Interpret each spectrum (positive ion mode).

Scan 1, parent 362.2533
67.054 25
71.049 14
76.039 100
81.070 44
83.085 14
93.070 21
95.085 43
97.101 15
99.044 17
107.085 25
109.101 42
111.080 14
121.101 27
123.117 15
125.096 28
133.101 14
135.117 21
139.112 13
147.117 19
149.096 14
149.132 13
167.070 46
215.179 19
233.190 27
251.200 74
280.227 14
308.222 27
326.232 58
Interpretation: Ion C18H36NO6+, likely [M+H]+ of C18H35NO6; structure open. Likely class: Carboxylic acids and derivatives. Retention 236 s.
Possible structures for C18H35NO6 [M+H]+ (probability): O=C(O)CNC(=O)CCCCCCCC(O)C(O)CCCCCCO (in silico) 16%; not listed 84%
Fragment ions: 67.054 C5H7+; 71.049 C4H7O+; 76.039 C2H6NO2+; 81.070 C6H9+; 83.085 C6H11+; 93.070 C7H9+; 95.085 C7H11+; 97.101 C7H13+; 99.044 C5H7O2+; 107.085 C8H11+; 109.101 C8H13+; 111.080 C7H11O+; 121.101 C9H13+; 123.117 C9H15+; 125.096 C8H13O+; 133.101 C10H13+; 135.117 C10H15+; 139.112 C9H15O+; 147.117 C11H15+; 149.096 C10H13O+; 149.132 C11H17+; 167.070 C9H11O3+; 215.179 C16H23+; 233.190 C16H25O+; 251.200 C16H27O2+; 280.227 C17H30NO2+ (loss of CH6O4); 308.222 C18H30NO3+ (loss of 3 H2O); 326.232 C18H32NO4+ (loss of 2 H2O)

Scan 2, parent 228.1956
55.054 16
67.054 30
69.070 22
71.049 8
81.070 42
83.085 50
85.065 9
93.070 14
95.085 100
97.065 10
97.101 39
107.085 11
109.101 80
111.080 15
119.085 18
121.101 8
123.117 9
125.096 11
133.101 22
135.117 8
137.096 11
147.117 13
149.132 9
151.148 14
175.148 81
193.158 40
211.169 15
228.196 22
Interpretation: The ion is C13H26NO2+. Likely class: Fatty Acyls. Retention 292 s.
Fragment ions: 55.054 C4H7+; 67.054 C5H7+; 69.070 C5H9+; 71.049 C4H7O+; 81.070 C6H9+; 83.085 C6H11+; 85.065 C5H9O+; 93.070 C7H9+; 95.085 C7H11+; 97.065 C6H9O+; 97.101 C7H13+; 107.085 C8H11+; 109.101 C8H13+; 111.080 C7H11O+; 119.085 C9H11+; 121.101 C9H13+; 123.117 C9H15+; 125.096 C8H13O+; 133.101 C10H13+ (loss of C3H13NO2); 135.117 C10H15+ (loss of C3H11NO2); 147.117 C11H15+ (loss of C2H11NO2); 149.132 C11H17+ (loss of C2H9NO2); 151.148 C11H19+ (loss of C2H7NO2); 175.148 C13H19+ (loss of 2 H2O + NH3); 193.158 C13H21O+ (loss of H2O + NH3); 211.169 C13H23O2+ (loss of NH3); 228.196 precursor

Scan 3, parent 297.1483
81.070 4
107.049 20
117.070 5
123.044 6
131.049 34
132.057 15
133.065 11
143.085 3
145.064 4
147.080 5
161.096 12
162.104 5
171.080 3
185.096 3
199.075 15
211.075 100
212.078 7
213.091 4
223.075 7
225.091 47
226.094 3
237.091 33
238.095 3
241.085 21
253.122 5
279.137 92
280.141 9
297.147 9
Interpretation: The ion is C19H21O3+. Retention 229 s.
Fragment ions: 81.070 C6H9+; 107.049 C7H7O+; 117.070 C9H9+; 123.044 C7H7O2+; 131.049 C9H7O+; 132.057 C9H8O+•; 133.065 C9H9O+; 147.080 C10H11O+; 161.096 C11H13O+; 199.075 C13H11O2+ (loss of C6H10O); 211.075 C14H11O2+ (loss of C5H10O); 213.091 C14H13O2+ (loss of C5H8O); 223.075 C15H11O2+ (loss of C4H10O); 225.091 C15H13O2+ (loss of C4H8O); 237.091 C16H13O2+ (loss of C3H8O); 241.085 C15H13O3+ (loss of C4H8); 253.122 C17H17O2+ (loss of C2H4O); 279.137 C19H19O2+ (loss of H2O); 297.147 precursor

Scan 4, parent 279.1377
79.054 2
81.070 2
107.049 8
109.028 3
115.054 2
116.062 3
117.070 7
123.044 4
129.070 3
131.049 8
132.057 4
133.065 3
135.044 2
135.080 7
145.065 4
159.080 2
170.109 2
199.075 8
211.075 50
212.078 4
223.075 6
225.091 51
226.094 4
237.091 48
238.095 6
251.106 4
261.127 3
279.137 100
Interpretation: The ion is C19H19O2+. Retention 229 s.
Fragment ions: 81.070 C6H9+; 107.049 C7H7O+; 109.028 C6H5O2+; 117.070 C9H9+; 123.044 C7H7O2+; 129.070 C10H9+; 131.049 C9H7O+; 133.065 C9H9O+; 135.080 C9H11O+; 145.065 C10H9O+; 199.075 C13H11O2+ (loss of C6H8); 211.075 C14H11O2+ (loss of C5H8); 223.075 C15H11O2+ (loss of C4H8); 225.091 C15H13O2+ (loss of C4H6); 237.091 C16H13O2+ (loss of C3H6); 251.106 C17H15O2+ (loss of C2H4); 261.127 C19H17O+ (loss of H2O); 279.137 precursor

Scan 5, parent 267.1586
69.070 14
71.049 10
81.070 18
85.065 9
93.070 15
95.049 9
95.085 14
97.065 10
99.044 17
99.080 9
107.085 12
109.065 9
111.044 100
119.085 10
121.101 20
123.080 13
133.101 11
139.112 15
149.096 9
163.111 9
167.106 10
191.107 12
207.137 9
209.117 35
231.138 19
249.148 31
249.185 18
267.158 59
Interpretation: The ion is C15H23O4+. Retention 284 s.
Fragment ions: 69.070 C5H9+; 71.049 C4H7O+; 81.070 C6H9+; 85.065 C5H9O+; 93.070 C7H9+; 95.049 C6H7O+; 95.085 C7H11+; 97.065 C6H9O+; 99.044 C5H7O2+; 99.080 C6H11O+; 107.085 C8H11+; 109.065 C7H9O+; 111.044 C6H7O2+; 119.085 C9H11+; 121.101 C9H13+; 123.080 C8H11O+; 133.101 C10H13+; 139.112 C9H15O+; 149.096 C10H13O+; 163.111 C11H15O+; 167.106 C10H15O2+; 191.107 C12H15O2+ (loss of C3H8O2); 207.137 C13H19O2+ (loss of C2H4O2); 209.117 C12H17O3+ (loss of C3H6O); 231.138 C15H19O2+ (loss of 2 H2O); 249.148 C15H21O3+ (loss of H2O); 267.158 precursor

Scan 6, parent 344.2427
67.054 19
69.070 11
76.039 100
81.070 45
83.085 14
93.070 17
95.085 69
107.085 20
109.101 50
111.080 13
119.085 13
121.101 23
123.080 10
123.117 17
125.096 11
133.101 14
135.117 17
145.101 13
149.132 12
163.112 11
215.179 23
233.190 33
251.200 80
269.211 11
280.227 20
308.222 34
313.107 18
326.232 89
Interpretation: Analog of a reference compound (O=C(O)CCCCCCCCCCC(=O)CCCCC(=O)O); mass difference +29.0265, +CH3N. That gives C18H33NO5 ([M+H]+). The link is tentative. Retention 259 s.
Fragment ions: 67.054 C5H7+; 69.070 C5H9+; 81.070 C6H9+; 83.085 C6H11+; 93.070 C7H9+; 95.085 C7H11+; 107.085 C8H11+; 109.101 C8H13+; 111.080 C7H11O+; 119.085 C9H11+; 121.101 C9H13+; 123.080 C8H11O+; 123.117 C9H15+; 133.101 C10H13+; 135.117 C10H15+; 145.101 C11H13+; 149.132 C11H17+; 163.112 C11H15O+; 215.179 C16H23+; 233.190 C16H25O+; 251.200 C16H27O2+ (loss of C2H7NO3); 280.227 C17H30NO2+ (loss of CH2O2 + H2O); 308.222 C18H30NO3+ (loss of 2 H2O); 326.232 C18H32NO4+ (loss of H2O)

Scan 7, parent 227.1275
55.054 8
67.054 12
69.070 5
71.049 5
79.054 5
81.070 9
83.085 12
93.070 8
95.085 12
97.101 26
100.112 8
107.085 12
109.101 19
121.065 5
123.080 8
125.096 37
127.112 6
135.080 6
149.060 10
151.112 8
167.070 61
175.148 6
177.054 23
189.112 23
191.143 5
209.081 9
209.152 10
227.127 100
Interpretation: The ion is C12H19O4+. Retention 288 s.
Fragment ions: 55.054 C4H7+; 67.054 C5H7+; 69.070 C5H9+; 71.049 C4H7O+; 79.054 C6H7+; 81.070 C6H9+; 83.085 C6H11+; 93.070 C7H9+; 95.085 C7H11+; 97.101 C7H13+; 107.085 C8H11+; 109.101 C8H13+; 121.065 C8H9O+; 123.080 C8H11O+; 125.096 C8H13O+; 127.112 C8H15O+; 135.080 C9H11O+ (loss of C3H8O3); 149.060 C9H9O2+ (loss of C3H10O2); 151.112 C10H15O+ (loss of C2H4O3); 167.070 C9H11O3+ (loss of C3H8O); 189.112 C9H17O4+ (loss of C3H2); 227.127 precursor

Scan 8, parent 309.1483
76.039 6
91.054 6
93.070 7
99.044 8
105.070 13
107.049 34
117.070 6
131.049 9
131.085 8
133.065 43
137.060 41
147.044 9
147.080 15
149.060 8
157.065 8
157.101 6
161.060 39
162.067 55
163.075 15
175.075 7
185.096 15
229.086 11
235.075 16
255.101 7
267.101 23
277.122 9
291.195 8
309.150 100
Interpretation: The ion is C20H21O3+. Retention 248 s.
Fragment ions: 91.054 C7H7+; 93.070 C7H9+; 99.044 C5H7O2+; 105.070 C8H9+; 107.049 C7H7O+; 117.070 C9H9+; 131.049 C9H7O+; 131.085 C10H11+; 133.065 C9H9O+; 137.060 C8H9O2+; 147.044 C9H7O2+; 147.080 C10H11O+; 149.060 C9H9O2+; 157.065 C11H9O+; 157.101 C12H13+; 161.060 C10H9O2+; 162.067 C10H10O2+•; 163.075 C10H11O2+; 175.075 C11H11O2+; 185.096 C13H13O+; 229.086 C14H13O3+ (loss of C6H8); 235.075 C16H11O2+ (loss of C4H10O); 255.101 C16H15O3+ (loss of C4H6); 267.101 C17H15O3+ (loss of C3H6); 277.122 C19H17O2+ (loss of CH4O); 309.150 precursor

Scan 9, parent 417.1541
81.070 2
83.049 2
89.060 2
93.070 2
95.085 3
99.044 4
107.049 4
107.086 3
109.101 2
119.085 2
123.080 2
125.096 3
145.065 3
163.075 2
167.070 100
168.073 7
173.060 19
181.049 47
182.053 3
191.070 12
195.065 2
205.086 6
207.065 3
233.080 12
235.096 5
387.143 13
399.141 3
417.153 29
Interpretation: The ion is C22H25O8+. Retention 278 s.
Fragment ions: 99.044 C5H7O2+; 107.049 C7H7O+; 167.070 C9H11O3+; 173.060 C11H9O2+; 181.049 C9H9O4+; 191.070 C11H11O3+; 205.086 C12H13O3+; 233.080 C13H13O4+; 235.096 C13H15O4+; 387.143 C21H23O7+ (loss of CH2O); 417.153 precursor

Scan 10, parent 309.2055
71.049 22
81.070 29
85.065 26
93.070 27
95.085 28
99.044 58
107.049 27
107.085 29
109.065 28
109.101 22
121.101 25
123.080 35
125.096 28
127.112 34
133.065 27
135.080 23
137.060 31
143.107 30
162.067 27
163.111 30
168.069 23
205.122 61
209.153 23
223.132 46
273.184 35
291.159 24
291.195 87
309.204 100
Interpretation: The ion is C18H29O4+. Retention 268 s.
Fragment ions: 71.049 C4H7O+; 81.070 C6H9+; 85.065 C5H9O+; 93.070 C7H9+; 95.085 C7H11+; 99.044 C5H7O2+; 107.049 C7H7O+; 107.085 C8H11+; 109.065 C7H9O+; 109.101 C8H13+; 121.101 C9H13+; 123.080 C8H11O+; 125.096 C8H13O+; 127.112 C8H15O+; 133.065 C9H9O+; 135.080 C9H11O+; 137.060 C8H9O2+; 143.107 C8H15O2+; 162.067 C10H10O2+•; 163.111 C11H15O+; 205.122 C13H17O2+; 209.153 C13H21O2+; 223.132 C13H19O3+ (loss of C5H10O); 273.184 C18H25O2+ (loss of 2 H2O); 291.195 C18H27O3+ (loss of H2O); 309.204 precursor

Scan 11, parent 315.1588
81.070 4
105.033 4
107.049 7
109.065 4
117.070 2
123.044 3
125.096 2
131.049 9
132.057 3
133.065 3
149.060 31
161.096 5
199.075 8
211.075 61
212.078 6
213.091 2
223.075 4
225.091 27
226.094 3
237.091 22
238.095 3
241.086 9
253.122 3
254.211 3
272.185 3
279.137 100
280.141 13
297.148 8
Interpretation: The ion is C19H23O4+. Retention 230 s.
Fragment ions: 105.033 C7H5O+; 107.049 C7H7O+; 131.049 C9H7O+; 149.060 C9H9O2+; 161.096 C11H13O+; 199.075 C13H11O2+; 211.075 C14H11O2+; 225.091 C15H13O2+ (loss of C4H10O2); 237.091 C16H13O2+ (loss of C3H10O2); 241.086 C15H13O3+ (loss of C4H10O); 279.137 C19H19O2+ (loss of 2 H2O); 297.148 C19H21O3+ (loss of H2O)

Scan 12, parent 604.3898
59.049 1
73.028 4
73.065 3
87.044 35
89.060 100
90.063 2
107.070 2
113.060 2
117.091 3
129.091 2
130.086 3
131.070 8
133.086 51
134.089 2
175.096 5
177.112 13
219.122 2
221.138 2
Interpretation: Ion C27H58NO13+, likely [M+NH4]+ of C27H54O13; structure open. Retention 252 s.
Possible structures for C27H54O13 [M+NH4]+ (probability): CC(C)(C)OC(=O)CCOCCOCCOCCOCCOCCOCCOCCOCCOCCOCCO 29%; C=CCOCCOCCOCCOCCOCCOCCOCCOCCOCCOCCOCCOCCO 14%; COC(=O)CCOCCOCCOCCOCCOCCOCCOCCOCCOCCOCCOC(C)C 8%; not listed 49%
Fragment ions: 87.044 C4H7O2+; 89.060 C4H9O2+; 131.070 C6H11O3+; 133.086 C6H13O3+; 175.096 C8H15O4+; 177.112 C8H17O4+

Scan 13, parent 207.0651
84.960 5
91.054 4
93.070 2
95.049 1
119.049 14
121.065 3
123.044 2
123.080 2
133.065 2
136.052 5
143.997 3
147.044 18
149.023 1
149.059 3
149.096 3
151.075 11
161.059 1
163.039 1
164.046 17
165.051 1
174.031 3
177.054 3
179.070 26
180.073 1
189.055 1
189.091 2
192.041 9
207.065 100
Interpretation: Ion C11H11O4+, likely [M+H]+ of C11H10O4; structure open. Retention 273 s.
Fragment ions: 91.054 C7H7+; 93.070 C7H9+; 95.049 C6H7O+; 119.049 C8H7O+ (loss of C3H4O3); 121.065 C8H9O+ (loss of C3H2O3); 123.044 C7H7O2+ (loss of C4H4O2); 123.080 C8H11O+ (loss of C3O3); 133.065 C9H9O+ (loss of C2H2O3); 136.052 C8H8O2+•; 147.044 C9H7O2+ (loss of C2H4O2); 149.023 C8H5O3+ (loss of C3H6O); 149.059 C9H9O2+ (loss of C2H2O2); 151.075 C9H11O2+ (loss of C2O2); 161.059 C10H9O2+ (loss of CH2O2); 163.039 C9H7O3+ (loss of C2H4O); 164.046 C9H8O3+•; 174.031 C10H6O3+•; 177.054 C10H9O3+ (loss of CH2O); 179.070 C10H11O3+ (loss of CO); 189.055 C11H9O3+ (loss of H2O); 192.041 C10H8O4+•; 207.065 precursor

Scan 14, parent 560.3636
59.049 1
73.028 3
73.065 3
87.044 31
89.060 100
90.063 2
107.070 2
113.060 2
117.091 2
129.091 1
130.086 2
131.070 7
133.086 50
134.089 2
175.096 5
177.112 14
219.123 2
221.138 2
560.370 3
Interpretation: Ion C25H54NO12+, likely [M+NH4]+ of C25H50O12; structure open. Likely class: Organooxygen compounds. Retention 249 s.
Possible structures for C25H50O12 [M+NH4]+ (probability): C=CCOCCOCCOCCOCCOCCOCCOCCOCCOCCOCCOCCO 44%; CC(C)(C)OC(=O)CCOCCOCCOCCOCCOCCOCCOCCOCCOCCO 5%; C=C(C)OCCOCCOCCOCCOCCOCCOCCOCCOCCOCCOCCO (in silico) 3%; not listed 48%
Fragment ions: 87.044 C4H7O2+; 89.060 C4H9O2+; 131.070 C6H11O3+; 133.086 C6H13O3+; 175.096 C8H15O4+; 177.112 C8H17O4+; 560.370 precursor

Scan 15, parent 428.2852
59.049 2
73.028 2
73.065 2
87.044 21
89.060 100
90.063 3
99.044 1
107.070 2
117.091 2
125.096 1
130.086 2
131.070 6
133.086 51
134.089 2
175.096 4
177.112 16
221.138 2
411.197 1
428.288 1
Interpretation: Ion C19H42NO9+, likely [M+NH4]+ of C19H38O9; structure open. Retention 235 s.
Fragment ions: 87.044 C4H7O2+; 89.060 C4H9O2+; 131.070 C6H11O3+; 133.086 C6H13O3+; 175.096 C8H15O4+; 177.112 C8H17O4+; 428.288 precursor

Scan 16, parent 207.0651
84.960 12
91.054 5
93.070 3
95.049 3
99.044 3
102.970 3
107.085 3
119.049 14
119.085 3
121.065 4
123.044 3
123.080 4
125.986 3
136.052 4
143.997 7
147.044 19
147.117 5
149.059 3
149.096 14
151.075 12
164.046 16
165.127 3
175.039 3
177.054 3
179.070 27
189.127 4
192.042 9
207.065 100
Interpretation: Ion C11H11O4+, likely [M+H]+ of C11H10O4; structure open. Retention 252 s.
Fragment ions: 91.054 C7H7+; 93.070 C7H9+; 95.049 C6H7O+; 99.044 C5H7O2+; 107.085 C8H11+ (loss of C3O4); 119.049 C8H7O+ (loss of C3H4O3); 119.085 C9H11+ (loss of C2O4); 121.065 C8H9O+ (loss of C3H2O3); 123.044 C7H7O2+ (loss of C4H4O2); 123.080 C8H11O+ (loss of C3O3); 136.052 C8H8O2+•; 147.044 C9H7O2+ (loss of C2H4O2); 149.059 C9H9O2+ (loss of C2H2O2); 151.075 C9H11O2+ (loss of C2O2); 164.046 C9H8O3+•; 175.039 C10H7O3+ (loss of CH4O); 177.054 C10H9O3+ (loss of CH2O); 179.070 C10H11O3+ (loss of CO); 192.042 C10H8O4+•; 207.065 precursor

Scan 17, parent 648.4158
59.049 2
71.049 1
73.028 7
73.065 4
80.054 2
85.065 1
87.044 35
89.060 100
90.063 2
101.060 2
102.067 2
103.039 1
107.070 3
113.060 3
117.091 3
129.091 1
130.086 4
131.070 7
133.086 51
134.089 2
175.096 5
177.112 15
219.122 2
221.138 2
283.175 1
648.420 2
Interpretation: Ion C29H62NO14+, likely [M+NH4]+ of C29H58O14; structure open. Retention 257 s.
Possible structures for C29H58O14 [M+NH4]+ (probability): COC(=O)CCOCCOCCOCCOCCOCCOCCOCCOCCOCCOCCOCCOC(C)C 24%; C=CCOCCOCCOCCOCCOCCOCCOCCOCCOCCOCCOCCOCCOCCO 20%; CC(C)(C)OC(=O)CCOCCOCCOCCOCCOCCOCCOCCOCCOCCOCCOCCO 7%; not listed 49%
Fragment ions: 73.028 C3H5O2+; 73.065 C4H9O+; 87.044 C4H7O2+; 89.060 C4H9O2+; 131.070 C6H11O3+; 133.086 C6H13O3+; 175.096 C8H15O4+; 177.112 C8H17O4+; 648.420 precursor

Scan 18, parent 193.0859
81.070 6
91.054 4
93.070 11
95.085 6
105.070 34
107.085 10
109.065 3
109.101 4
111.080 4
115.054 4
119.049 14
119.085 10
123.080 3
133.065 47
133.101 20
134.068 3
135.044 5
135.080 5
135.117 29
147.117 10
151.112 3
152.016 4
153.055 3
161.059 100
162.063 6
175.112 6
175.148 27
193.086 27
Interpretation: The ion is C11H13O3+. Retention 285 s.
Fragment ions: 81.070 C6H9+; 91.054 C7H7+; 93.070 C7H9+; 95.085 C7H11+ (loss of C4H2O3); 105.070 C8H9+ (loss of C3H4O3); 107.085 C8H11+ (loss of C3H2O3); 109.101 C8H13+ (loss of C3O3); 111.080 C7H11O+ (loss of C4H2O2); 119.049 C8H7O+ (loss of C3H6O2); 119.085 C9H11+ (loss of C2H2O3); 133.065 C9H9O+ (loss of C2H4O2); 135.044 C8H7O2+ (loss of C3H6O); 135.080 C9H11O+ (loss of C2H2O2); 161.059 C10H9O2+ (loss of CH4O); 193.086 precursor

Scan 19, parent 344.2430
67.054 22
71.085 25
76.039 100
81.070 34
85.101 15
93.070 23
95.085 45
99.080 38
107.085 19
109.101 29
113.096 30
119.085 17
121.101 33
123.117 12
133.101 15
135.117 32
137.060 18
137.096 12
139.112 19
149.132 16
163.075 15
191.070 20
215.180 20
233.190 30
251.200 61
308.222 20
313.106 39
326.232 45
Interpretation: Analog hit: 3-hydroxytetradecanoyl glycine | CCCCCCCCCCCC(O)CC(=O)NCC(=O)O | [M+H]+ | delta +42.0106 | +C2H2O. That gives C18H33NO5 ([M+H]+). The scaffold is a hypothesis. Retention 284 s.
Fragment ions: 67.054 C5H7+; 71.085 C5H11+; 76.039 C2H6NO2+; 81.070 C6H9+; 85.101 C6H13+; 93.070 C7H9+; 95.085 C7H11+; 99.080 C6H11O+; 107.085 C8H11+; 109.101 C8H13+; 113.096 C7H13O+; 121.101 C9H13+; 123.117 C9H15+; 135.117 C10H15+; 137.096 C9H13O+; 139.112 C9H15O+; 149.132 C11H17+; 233.190 C16H25O+; 251.200 C16H27O2+ (loss of C2H7NO3); 326.232 C18H32NO4+ (loss of H2O)

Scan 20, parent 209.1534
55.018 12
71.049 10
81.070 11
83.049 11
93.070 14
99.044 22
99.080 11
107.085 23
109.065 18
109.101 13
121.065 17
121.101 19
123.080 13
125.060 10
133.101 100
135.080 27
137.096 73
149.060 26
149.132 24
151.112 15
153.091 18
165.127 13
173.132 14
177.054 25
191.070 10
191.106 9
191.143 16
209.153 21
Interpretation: The ion is C13H21O2+. Retention 238 s.
Fragment ions: 55.018 C3H3O+; 71.049 C4H7O+; 81.070 C6H9+; 83.049 C5H7O+; 93.070 C7H9+; 99.044 C5H7O2+; 99.080 C6H11O+; 107.085 C8H11+; 109.065 C7H9O+; 109.101 C8H13+; 121.065 C8H9O+ (loss of C5H12O); 121.101 C9H13+ (loss of C4H8O2); 123.080 C8H11O+ (loss of C5H10O); 125.060 C7H9O2+ (loss of C6H12); 133.101 C10H13+ (loss of C3H8O2); 135.080 C9H11O+ (loss of C4H10O); 137.096 C9H13O+ (loss of C4H8O); 149.132 C11H17+ (loss of C2H4O2); 151.112 C10H15O+ (loss of C3H6O); 153.091 C9H13O2+ (loss of C4H8); 165.127 C11H17O+ (loss of C2H4O); 173.132 C13H17+ (loss of 2 H2O); 191.143 C13H19O+ (loss of H2O); 209.153 precursor

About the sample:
Source given for the study: built environment
Mass spectrometer: Q Exactive
This injection: method: C18 positive ESI Q Exactive Plus; setting: teaching building; extract: 50% ethanol; surface location: building_door_handle; material: metal surface swab
Title: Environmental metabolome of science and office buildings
Keywords: built environment
